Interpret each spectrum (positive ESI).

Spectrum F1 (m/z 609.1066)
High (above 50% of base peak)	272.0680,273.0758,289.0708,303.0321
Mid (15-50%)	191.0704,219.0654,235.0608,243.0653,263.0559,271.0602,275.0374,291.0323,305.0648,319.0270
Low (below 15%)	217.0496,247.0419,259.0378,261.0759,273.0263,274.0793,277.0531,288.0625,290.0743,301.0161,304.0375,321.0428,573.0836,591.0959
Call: C30H25O12S+; most likely C30H24O12S as [M+H]+. No structure assigned. Retention 311 s.
Peak formulas, by exact mass: m/z 191.0704 C11H11O3+ | m/z 217.0496 C12H9O4+ | m/z 219.0654 C12H11O4+ | m/z 235.0608 C12H11O5+ | m/z 243.0653 C14H11O4+ | m/z 247.0419 C13H11O3S+ | m/z 261.0759 C14H13O5+ | m/z 263.0559 C13H11O6+ | m/z 271.0602 C15H11O5+ | m/z 272.0680 C15H12O5+• | m/z 273.0758 C15H13O5+ | m/z 275.0374 C14H11O4S+ | m/z 277.0531 C14H13O4S+ | m/z 289.0708 C15H13O6+ | m/z 291.0323 C14H11O5S+ | m/z 301.0161 C15H9O5S+ | m/z 303.0321 C15H11O5S+ | m/z 305.0648 C15H13O7+ | m/z 319.0270 C15H11O6S+ | m/z 321.0428 C15H13O6S+ | m/z 573.0836 C30H21O10S+ (2 H2O lost) | m/z 591.0959 C30H23O11S+ (H2O lost)

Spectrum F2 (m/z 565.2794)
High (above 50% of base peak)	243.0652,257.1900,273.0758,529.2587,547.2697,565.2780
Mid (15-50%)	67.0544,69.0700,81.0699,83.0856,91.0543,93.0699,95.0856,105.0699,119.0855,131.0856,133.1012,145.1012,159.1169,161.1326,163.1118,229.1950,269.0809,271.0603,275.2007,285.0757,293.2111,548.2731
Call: Best ion formula, uncertain: C33H41O8+. Retention 433 s.
Peak formulas, by exact mass: m/z 67.0544 C5H7+ | m/z 69.0700 C5H9+ | m/z 81.0699 C6H9+ | m/z 83.0856 C6H11+ | m/z 91.0543 C7H7+ | m/z 93.0699 C7H9+ | m/z 95.0856 C7H11+ | m/z 105.0699 C8H9+ | m/z 119.0855 C9H11+ | m/z 131.0856 C10H11+ | m/z 133.1012 C10H13+ | m/z 145.1012 C11H13+ | m/z 159.1169 C12H15+ | m/z 161.1326 C12H17+ | m/z 163.1118 C11H15O+ | m/z 229.1950 C17H25+ | m/z 243.0652 C14H11O4+ | m/z 257.1900 C18H25O+ | m/z 269.0809 C16H13O4+ | m/z 271.0603 C15H11O5+ | m/z 273.0758 C15H13O5+ | m/z 275.2007 C18H27O2+ | m/z 285.0757 C16H13O5+ | m/z 293.2111 C18H29O3+ | m/z 529.2587 C33H37O6+ (2 H2O lost) | m/z 547.2697 C33H39O7+ (H2O lost) | m/z 565.2780 C33H41O8+ precursor

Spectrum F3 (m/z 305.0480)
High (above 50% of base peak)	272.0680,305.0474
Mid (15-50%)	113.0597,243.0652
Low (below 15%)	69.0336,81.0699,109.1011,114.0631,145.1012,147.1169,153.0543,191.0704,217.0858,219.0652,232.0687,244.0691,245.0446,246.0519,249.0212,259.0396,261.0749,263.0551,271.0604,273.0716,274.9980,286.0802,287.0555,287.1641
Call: Precursor ion composition C15H13O5S+; no structure assigned. Retention 300 s.
Peak formulas, by exact mass: m/z 243.0652 C14H11O4+ (CH2OS lost) | m/z 272.0680 C15H12O5+• | m/z 305.0474 C15H13O5S+ precursor

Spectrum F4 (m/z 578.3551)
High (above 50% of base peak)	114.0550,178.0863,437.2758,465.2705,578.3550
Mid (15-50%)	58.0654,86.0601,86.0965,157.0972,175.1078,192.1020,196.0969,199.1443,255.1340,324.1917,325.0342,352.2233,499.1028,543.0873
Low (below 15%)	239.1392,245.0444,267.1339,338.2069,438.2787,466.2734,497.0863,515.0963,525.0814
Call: Tentative: destruxin A (C29H47N5O7, [M+H]+), C=CCC1OC(=O)CCNC(=O)C(C)N(C)C(=O)C(C(C)C)N(C)C(=O)C(C(C)CC)NC(=O)C2CCCN2C1=O, or a close isomer. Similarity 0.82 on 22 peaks. Retention 299 s.
Peak formulas, by exact mass: m/z 58.0654 C3H8N+ | m/z 86.0601 C4H8NO+ | m/z 86.0965 C5H12N+ | m/z 114.0550 C5H8NO2+ | m/z 157.0972 C7H13N2O2+ | m/z 175.1078 C7H15N2O3+ | m/z 178.0863 C10H12NO2+ | m/z 196.0969 C10H14NO3+ | m/z 199.1443 C10H19N2O2+ | m/z 239.1392 C12H19N2O3+ | m/z 255.1340 C12H19N2O4+ | m/z 267.1339 C13H19N2O4+ | m/z 324.1917 C16H26N3O4+ | m/z 338.2069 C17H28N3O4+ | m/z 352.2233 C18H30N3O4+ | m/z 437.2758 C22H37N4O5+ | m/z 465.2705 C23H37N4O6+ | m/z 578.3550 C29H48N5O7+ precursor

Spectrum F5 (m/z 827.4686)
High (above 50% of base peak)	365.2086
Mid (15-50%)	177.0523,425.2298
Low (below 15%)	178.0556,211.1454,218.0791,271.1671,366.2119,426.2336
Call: Composition C48H68NaO10+; not identified further. Retention 397 s.
Peak formulas, by exact mass: m/z 177.0523 C8H10NaO3+ | m/z 271.1671 C16H24NaO2+ | m/z 365.2086 C22H30NaO3+ | m/z 425.2298 C24H34NaO5+

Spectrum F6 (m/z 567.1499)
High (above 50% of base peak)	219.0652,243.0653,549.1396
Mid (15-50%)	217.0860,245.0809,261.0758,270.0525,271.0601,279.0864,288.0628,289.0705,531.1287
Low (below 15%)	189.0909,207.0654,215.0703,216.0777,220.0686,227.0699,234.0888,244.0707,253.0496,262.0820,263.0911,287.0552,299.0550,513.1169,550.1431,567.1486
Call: Composition C29H27O12+; not identified further. Retention 393 s.
Peak formulas, by exact mass: m/z 189.0909 C12H13O2+ | m/z 207.0654 C11H11O4+ | m/z 215.0703 C13H11O3+ | m/z 217.0860 C13H13O3+ | m/z 219.0652 C12H11O4+ | m/z 227.0699 C14H11O3+ | m/z 243.0653 C14H11O4+ | m/z 245.0809 C14H13O4+ | m/z 253.0496 C15H9O4+ | m/z 261.0758 C14H13O5+ | m/z 263.0911 C14H15O5+ | m/z 270.0525 C15H10O5+• | m/z 271.0601 C15H11O5+ | m/z 279.0864 C14H15O6+ | m/z 287.0552 C15H11O6+ | m/z 288.0628 C15H12O6+• | m/z 289.0705 C15H13O6+ | m/z 299.0550 C16H11O6+ | m/z 513.1169 C29H21O9+ (3 H2O lost) | m/z 531.1287 C29H23O10+ (2 H2O lost) | m/z 549.1396 C29H25O11+ (H2O lost) | m/z 567.1486 C29H27O12+ precursor

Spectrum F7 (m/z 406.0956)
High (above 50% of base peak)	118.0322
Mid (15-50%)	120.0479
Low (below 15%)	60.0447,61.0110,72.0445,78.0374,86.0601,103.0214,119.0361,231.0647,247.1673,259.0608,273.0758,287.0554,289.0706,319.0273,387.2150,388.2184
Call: Best ion formula, uncertain: C19H20NO7S+. Retention 217 s.
Peak formulas, by exact mass: m/z 78.0374 C2H8NS+ | m/z 86.0601 C4H8NO+ | m/z 103.0214 C4H7OS+ | m/z 118.0322 C4H8NOS+ | m/z 120.0479 C4H10NOS+

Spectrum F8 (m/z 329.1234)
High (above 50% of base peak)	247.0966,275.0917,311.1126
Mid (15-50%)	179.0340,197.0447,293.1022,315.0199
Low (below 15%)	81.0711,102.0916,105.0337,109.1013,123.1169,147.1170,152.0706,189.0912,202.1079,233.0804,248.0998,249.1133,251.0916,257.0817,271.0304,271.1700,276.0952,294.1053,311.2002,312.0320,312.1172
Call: C15H21O8+; most likely C15H20O8 as [M+H]+. No structure assigned. Retention 224 s.
Peak formulas, by exact mass: m/z 105.0337 C7H5O+ | m/z 109.1013 C8H13+ | m/z 123.1169 C9H15+ | m/z 147.1170 C11H15+ | m/z 179.0340 C9H7O4+ | m/z 189.0912 C12H13O2+ | m/z 197.0447 C9H9O5+ | m/z 233.0804 C13H13O4+ (C2H8O4 lost) | m/z 247.0966 C14H15O4+ (CH6O4 lost) | m/z 251.0916 C13H15O5+ (C2H6O3 lost) | m/z 257.0817 C15H13O4+ (H8O4 lost) | m/z 275.0917 C15H15O5+ (3 H2O lost) | m/z 293.1022 C15H17O6+ (2 H2O lost) | m/z 311.1126 C15H19O7+ (H2O lost)

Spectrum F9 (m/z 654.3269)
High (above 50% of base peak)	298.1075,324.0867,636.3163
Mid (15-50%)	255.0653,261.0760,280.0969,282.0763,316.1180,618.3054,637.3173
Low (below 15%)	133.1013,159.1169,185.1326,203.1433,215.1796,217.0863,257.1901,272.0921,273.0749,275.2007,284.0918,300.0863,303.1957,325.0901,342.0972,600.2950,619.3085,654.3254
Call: C36H48NO10+; most likely C36H47NO10 as [M+H]+. No structure assigned. Retention 324 s.
Peak formulas, by exact mass: m/z 133.1013 C10H13+ | m/z 159.1169 C12H15+ | m/z 185.1326 C14H17+ | m/z 203.1433 C14H19O+ | m/z 215.1796 C16H23+ | m/z 217.0863 C13H13O3+ | m/z 255.0653 C15H11O4+ | m/z 257.1901 C18H25O+ | m/z 261.0760 C14H13O5+ | m/z 272.0921 C15H14NO4+ | m/z 275.2007 C18H27O2+ | m/z 280.0969 C17H14NO3+ | m/z 282.0763 C16H12NO4+ | m/z 284.0918 C16H14NO4+ | m/z 298.1075 C17H16NO4+ | m/z 300.0863 C16H14NO5+ | m/z 303.1957 C19H27O3+ | m/z 316.1180 C17H18NO5+ | m/z 324.0867 C18H14NO5+ | m/z 342.0972 C18H16NO6+ | m/z 600.2950 C36H42NO7+ (3 H2O lost) | m/z 618.3054 C36H44NO8+ (2 H2O lost) | m/z 636.3163 C36H46NO9+ (H2O lost) | m/z 654.3254 C36H48NO10+ precursor

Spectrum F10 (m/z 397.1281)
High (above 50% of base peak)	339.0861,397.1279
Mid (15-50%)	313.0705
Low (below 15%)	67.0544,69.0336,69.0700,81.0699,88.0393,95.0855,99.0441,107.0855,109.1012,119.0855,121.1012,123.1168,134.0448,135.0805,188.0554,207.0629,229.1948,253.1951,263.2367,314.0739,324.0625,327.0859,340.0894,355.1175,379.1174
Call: C22H21O7+; most likely C22H20O7 as [M+H]+. No structure assigned. Retention 418 s.
Peak formulas, by exact mass: m/z 67.0544 C5H7+ | m/z 69.0700 C5H9+ | m/z 81.0699 C6H9+ | m/z 95.0855 C7H11+ | m/z 107.0855 C8H11+ | m/z 109.1012 C8H13+ | m/z 119.0855 C9H11+ | m/z 313.0705 C17H13O6+ (C5H8O lost) | m/z 327.0859 C18H15O6+ (C4H6O lost) | m/z 339.0861 C19H15O6+ (C3H6O lost) | m/z 355.1175 C20H19O6+ (C2H2O lost) | m/z 379.1174 C22H19O6+ (H2O lost) | m/z 397.1279 C22H21O7+ precursor

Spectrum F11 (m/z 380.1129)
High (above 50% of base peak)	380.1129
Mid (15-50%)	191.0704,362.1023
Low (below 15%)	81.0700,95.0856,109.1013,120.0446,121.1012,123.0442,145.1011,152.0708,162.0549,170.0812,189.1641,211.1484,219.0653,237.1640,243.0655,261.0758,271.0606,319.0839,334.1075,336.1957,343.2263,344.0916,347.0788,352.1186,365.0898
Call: C21H18NO6+; most likely C21H17NO6 as [M+H]+. No structure assigned. Retention 346 s.
Peak formulas, by exact mass: m/z 81.0700 C6H9+ | m/z 95.0856 C7H11+ | m/z 120.0446 C7H6NO+ | m/z 123.0442 C7H7O2+ | m/z 145.1011 C11H13+ | m/z 152.0708 C8H10NO2+ | m/z 162.0549 C9H8NO2+ | m/z 191.0704 C11H11O3+ | m/z 219.0653 C12H11O4+ | m/z 243.0655 C14H11O4+ | m/z 261.0758 C14H13O5+ | m/z 271.0606 C15H11O5+ | m/z 334.1075 C20H16NO4+ (CH2O2 lost) | m/z 344.0916 C21H14NO4+ (2 H2O lost) | m/z 347.0788 C20H13NO5+• | m/z 352.1186 C20H18NO5+ (CO lost) | m/z 362.1023 C21H16NO5+ (H2O lost) | m/z 380.1129 C21H18NO6+ precursor

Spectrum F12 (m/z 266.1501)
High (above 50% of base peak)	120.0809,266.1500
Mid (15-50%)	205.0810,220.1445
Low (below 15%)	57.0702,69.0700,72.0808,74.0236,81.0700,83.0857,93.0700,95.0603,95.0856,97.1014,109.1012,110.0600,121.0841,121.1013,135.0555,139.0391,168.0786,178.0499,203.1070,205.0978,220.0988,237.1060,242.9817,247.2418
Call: Ion C13H20N3O3+; neutral C13H19N3O3, RDBE 6; structure open. Retention 81 s.
Peak formulas, by exact mass: m/z 57.0702 C4H9+ | m/z 69.0700 C5H9+ | m/z 72.0808 C4H10N+ | m/z 74.0236 C2H4NO2+ | m/z 81.0700 C6H9+ | m/z 83.0857 C6H11+ | m/z 93.0700 C7H9+ | m/z 95.0603 C5H7N2+ | m/z 95.0856 C7H11+ | m/z 97.1014 C7H13+ | m/z 109.1012 C8H13+ | m/z 110.0600 C6H8NO+ | m/z 120.0809 C8H10N+ | m/z 135.0555 C7H7N2O+ | m/z 139.0391 C7H7O3+ | m/z 178.0499 C9H8NO3+ (C4H12N2 lost) | m/z 205.0978 C11H13N2O2+ (C2H7NO lost) | m/z 220.1445 C12H18N3O+ (CH2O2 lost) | m/z 266.1500 C13H20N3O3+ precursor

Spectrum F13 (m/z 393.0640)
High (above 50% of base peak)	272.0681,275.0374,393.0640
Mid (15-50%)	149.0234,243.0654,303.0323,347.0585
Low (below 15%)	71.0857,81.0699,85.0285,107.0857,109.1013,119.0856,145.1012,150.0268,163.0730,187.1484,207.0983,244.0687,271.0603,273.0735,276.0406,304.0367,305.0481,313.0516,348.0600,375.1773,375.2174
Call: C18H17O8S+; most likely C18H16O8S as [M+H]+. No structure assigned. Retention 242 s.
Peak formulas, by exact mass: m/z 81.0699 C6H9+ | m/z 85.0285 C4H5O2+ | m/z 107.0857 C8H11+ | m/z 119.0856 C9H11+ | m/z 145.1012 C11H13+ | m/z 149.0234 C8H5O3+ | m/z 243.0654 C14H11O4+ | m/z 271.0603 C15H11O5+ | m/z 272.0681 C15H12O5+• | m/z 275.0374 C14H11O4S+ | m/z 303.0323 C15H11O5S+ (C3H6O3 lost) | m/z 305.0481 C15H13O5S+ (C3H4O3 lost) | m/z 347.0585 C17H15O6S+ (CH2O2 lost) | m/z 393.0640 C18H17O8S+ precursor

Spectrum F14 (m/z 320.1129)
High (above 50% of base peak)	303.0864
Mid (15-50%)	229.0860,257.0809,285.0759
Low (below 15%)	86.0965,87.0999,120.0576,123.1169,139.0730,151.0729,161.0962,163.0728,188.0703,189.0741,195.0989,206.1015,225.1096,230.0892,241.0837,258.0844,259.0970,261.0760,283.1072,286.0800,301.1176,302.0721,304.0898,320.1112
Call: C16H18NO6+; most likely C16H14O6 as [M+NH4]+. No structure assigned. Retention 182 s.
Peak formulas, by exact mass: m/z 229.0860 C14H13O3+ (C2H5NO3 lost) | m/z 257.0809 C15H13O4+ (CH5NO2 lost) | m/z 285.0759 C16H13O5+ (H2O + NH3 lost) | m/z 303.0864 C16H15O6+ (NH3 lost) | m/z 320.1112 C16H18NO6+ precursor

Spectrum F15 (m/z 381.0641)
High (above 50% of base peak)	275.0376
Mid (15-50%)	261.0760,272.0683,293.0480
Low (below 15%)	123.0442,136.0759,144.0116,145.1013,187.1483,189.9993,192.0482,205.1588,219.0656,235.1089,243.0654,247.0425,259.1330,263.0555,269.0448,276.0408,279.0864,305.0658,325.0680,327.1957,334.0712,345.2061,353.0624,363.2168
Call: C17H17O8S+; most likely C17H16O8S as [M+H]+. No structure assigned. Retention 216 s.
Peak formulas, by exact mass: m/z 145.1013 C11H13+ | m/z 219.0656 C12H11O4+ | m/z 243.0654 C14H11O4+ | m/z 247.0425 C13H11O3S+ | m/z 261.0760 C14H13O5+ | m/z 263.0555 C13H11O6+ | m/z 272.0683 C15H12O5+• | m/z 275.0376 C14H11O4S+ | m/z 279.0864 C14H15O6+ | m/z 293.0480 C14H13O5S+ (C3H4O3 lost) | m/z 305.0658 C15H13O7+ (C2H4OS lost)

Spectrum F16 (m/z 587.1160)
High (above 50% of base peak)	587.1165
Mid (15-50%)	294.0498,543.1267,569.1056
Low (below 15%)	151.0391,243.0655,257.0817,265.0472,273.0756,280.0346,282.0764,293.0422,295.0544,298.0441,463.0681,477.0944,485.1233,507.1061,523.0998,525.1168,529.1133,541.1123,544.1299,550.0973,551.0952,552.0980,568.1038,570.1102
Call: C29H24NaO12+; most likely C29H24O12 as [M+Na]+. No structure assigned. Retention 307 s.
Peak formulas, by exact mass: m/z 151.0391 C8H7O3+ | m/z 243.0655 C14H11O4+ | m/z 257.0817 C15H13O4+ | m/z 265.0472 C14H10NaO4+ | m/z 273.0756 C15H13O5+ | m/z 293.0422 C15H10NaO5+ | m/z 294.0498 C15H11NaO5+• | m/z 477.0944 C27H18NaO7+ | m/z 485.1233 C28H21O8+ | m/z 507.1061 C28H20NaO8+ (CH4O4 lost) | m/z 523.0998 C28H20NaO9+ (CH2O2 + H2O lost) | m/z 525.1168 C28H22NaO9+ (CH2O3 lost) | m/z 529.1133 C29H21O10+ (H3NaO2 lost) | m/z 541.1123 C28H22NaO10+ (CH2O2 lost) | m/z 543.1267 C28H24NaO10+ (CO2 lost) | m/z 569.1056 C29H22NaO11+ (H2O lost) | m/z 587.1165 C29H24NaO12+ precursor

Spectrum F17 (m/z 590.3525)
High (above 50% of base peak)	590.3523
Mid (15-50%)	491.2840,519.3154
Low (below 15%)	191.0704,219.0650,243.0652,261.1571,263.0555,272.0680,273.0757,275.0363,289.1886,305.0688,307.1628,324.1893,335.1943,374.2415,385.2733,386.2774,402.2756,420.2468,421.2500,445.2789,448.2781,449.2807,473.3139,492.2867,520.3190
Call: C28H49N5NaO7+; most likely C28H49N5O7 as [M+Na]+. No structure assigned. Class: Peptidomimetics. Retention 321 s.
Peak formulas, by exact mass: m/z 263.0555 C13H11O6+ | m/z 289.1886 C15H26N2NaO2+ | m/z 307.1628 C14H24N2NaO4+ | m/z 324.1893 C14H27N3NaO4+ | m/z 335.1943 C16H28N2NaO4+ | m/z 374.2415 C19H33N3NaO3+ | m/z 385.2733 C25H37O3+ | m/z 445.2789 C22H38N4NaO4+ | m/z 473.3139 C26H41N4O4+ | m/z 491.2840 C23H40N4NaO6+ (C5H9NO lost) | m/z 519.3154 C25H44N4NaO6+ (C3H5NO lost) | m/z 590.3523 C28H49N5NaO7+ precursor

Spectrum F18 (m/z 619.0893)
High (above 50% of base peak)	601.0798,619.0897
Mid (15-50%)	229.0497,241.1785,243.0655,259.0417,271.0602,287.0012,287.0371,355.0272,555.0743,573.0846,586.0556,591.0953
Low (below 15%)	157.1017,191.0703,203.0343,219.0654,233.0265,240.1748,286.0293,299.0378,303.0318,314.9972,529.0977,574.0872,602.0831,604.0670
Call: Formula only (level 4): C19H22F3N4O14P, [M+H]+. Retention 347 s.
Peak formulas, by exact mass: m/z 240.1748 C17H22N+ | m/z 555.0743 C18H19F3N4O11P+ (CH2O2 + H2O lost) | m/z 573.0846 C18H21F3N4O12P+ (CH2O2 lost) | m/z 586.0556 C18H18F3N4O13P+• | m/z 591.0953 C18H23F3N4O13P+ (CO lost) | m/z 601.0798 C19H21F3N4O13P+ (H2O lost) | m/z 604.0670 C18H20F3N4O14P+• | m/z 619.0897 C19H23F3N4O14P+ precursor

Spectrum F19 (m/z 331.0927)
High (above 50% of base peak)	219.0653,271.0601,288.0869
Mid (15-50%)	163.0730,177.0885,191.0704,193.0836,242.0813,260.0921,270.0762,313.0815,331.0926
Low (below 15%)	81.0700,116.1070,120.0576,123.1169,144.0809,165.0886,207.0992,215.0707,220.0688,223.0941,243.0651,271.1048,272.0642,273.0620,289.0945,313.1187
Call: Best ion formula, uncertain: C16H15N2O6+. Retention 217 s.
Peak formulas, by exact mass: m/z 81.0700 C6H9+ | m/z 144.0809 C10H10N+ | m/z 191.0704 C11H11O3+ | m/z 215.0707 C13H11O3+ | m/z 219.0653 C12H11O4+ | m/z 242.0813 C14H12NO3+ (C2H3NO3 lost) | m/z 243.0651 C14H11O4+ (C2H4N2O2 lost) | m/z 260.0921 C14H14NO4+ (C2HNO2 lost) | m/z 270.0762 C15H12NO4+ (CH3NO2 lost) | m/z 271.0601 C15H11O5+ (CH4N2O lost) | m/z 288.0869 C15H14NO5+ (HNCO lost) | m/z 313.0815 C16H13N2O5+ (H2O lost) | m/z 331.0926 C16H15N2O6+ precursor

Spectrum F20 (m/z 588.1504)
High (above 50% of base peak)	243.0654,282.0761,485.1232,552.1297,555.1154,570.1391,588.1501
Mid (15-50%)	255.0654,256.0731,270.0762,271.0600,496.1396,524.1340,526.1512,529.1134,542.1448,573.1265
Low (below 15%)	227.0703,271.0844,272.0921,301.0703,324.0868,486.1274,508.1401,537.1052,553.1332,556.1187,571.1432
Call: C31H26NO11+; most likely C31H25NO11 as [M+H]+. No structure assigned. Retention 350 s.
Peak formulas, by exact mass: m/z 227.0703 C14H11O3+ | m/z 243.0654 C14H11O4+ | m/z 255.0654 C15H11O4+ | m/z 256.0731 C15H12O4+• | m/z 270.0762 C15H12NO4+ | m/z 271.0600 C15H11O5+ | m/z 271.0844 C15H13NO4+• | m/z 272.0921 C15H14NO4+ | m/z 282.0761 C16H12NO4+ | m/z 301.0703 C16H13O6+ | m/z 324.0868 C18H14NO5+ | m/z 485.1232 C28H21O8+ | m/z 496.1396 C29H22NO7+ (C2H4O4 lost) | m/z 508.1401 C30H22NO7+ (CH4O4 lost) | m/z 524.1340 C30H22NO8+ (CH2O2 + H2O lost) | m/z 526.1512 C30H24NO8+ (CH2O3 lost) | m/z 529.1134 C29H21O10+ (C2H5NO lost) | m/z 537.1052 C30H19NO9+• | m/z 542.1448 C30H24NO9+ (CH2O2 lost) | m/z 552.1297 C31H22NO9+ (2 H2O lost) | m/z 555.1154 C30H21NO10+• | m/z 570.1391 C31H24NO10+ (H2O lost) | m/z 573.1265 C30H23NO11+• | m/z 588.1501 C31H26NO11+ precursor

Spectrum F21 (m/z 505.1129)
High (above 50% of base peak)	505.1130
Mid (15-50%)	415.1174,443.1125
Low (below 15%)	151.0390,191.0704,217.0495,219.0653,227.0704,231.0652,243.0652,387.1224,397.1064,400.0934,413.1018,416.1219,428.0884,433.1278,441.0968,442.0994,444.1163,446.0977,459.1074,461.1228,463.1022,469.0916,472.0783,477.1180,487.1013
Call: Composition C27H21O10+; not identified further. Retention 331 s.
Peak formulas, by exact mass: m/z 151.0390 C8H7O3+ | m/z 191.0704 C11H11O3+ | m/z 217.0495 C12H9O4+ | m/z 219.0653 C12H11O4+ | m/z 227.0704 C14H11O3+ | m/z 231.0652 C13H11O4+ | m/z 243.0652 C14H11O4+ | m/z 387.1224 C24H19O5+ | m/z 397.1064 C25H17O5+ | m/z 413.1018 C25H17O6+ (C2H4O4 lost) | m/z 415.1174 C25H19O6+ (C2H2O4 lost) | m/z 433.1278 C25H21O7+ (C2O3 lost) | m/z 441.0968 C26H17O7+ (CH2O2 + H2O lost) | m/z 443.1125 C26H19O7+ (CH2O3 lost) | m/z 459.1074 C26H19O8+ (CH2O2 lost) | m/z 461.1228 C26H21O8+ (CO2 lost) | m/z 463.1022 C25H19O9+ (C2H2O lost) | m/z 469.0916 C27H17O8+ (2 H2O lost) | m/z 477.1180 C26H21O9+ (CO lost) | m/z 487.1013 C27H19O9+ (H2O lost) | m/z 505.1130 C27H21O10+ precursor

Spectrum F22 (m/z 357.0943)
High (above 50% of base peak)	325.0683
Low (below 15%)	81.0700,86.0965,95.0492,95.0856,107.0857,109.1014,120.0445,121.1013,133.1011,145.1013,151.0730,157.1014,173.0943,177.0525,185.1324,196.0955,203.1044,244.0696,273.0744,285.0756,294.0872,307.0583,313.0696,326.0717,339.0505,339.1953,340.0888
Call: C17H18NaO7+; most likely C17H18O7 as [M+Na]+. No structure assigned. Retention 253 s.
Peak formulas, by exact mass: m/z 325.0683 C16H14NaO6+ (CH4O lost)

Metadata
Species: Alternaria
Acquired on: Q Exactive
Study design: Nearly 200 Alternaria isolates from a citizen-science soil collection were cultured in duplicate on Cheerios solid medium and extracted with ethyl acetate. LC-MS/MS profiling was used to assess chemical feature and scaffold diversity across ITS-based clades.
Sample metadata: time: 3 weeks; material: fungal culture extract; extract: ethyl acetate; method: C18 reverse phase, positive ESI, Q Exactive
Data set: Chemical and Genetic Fungal Diversity
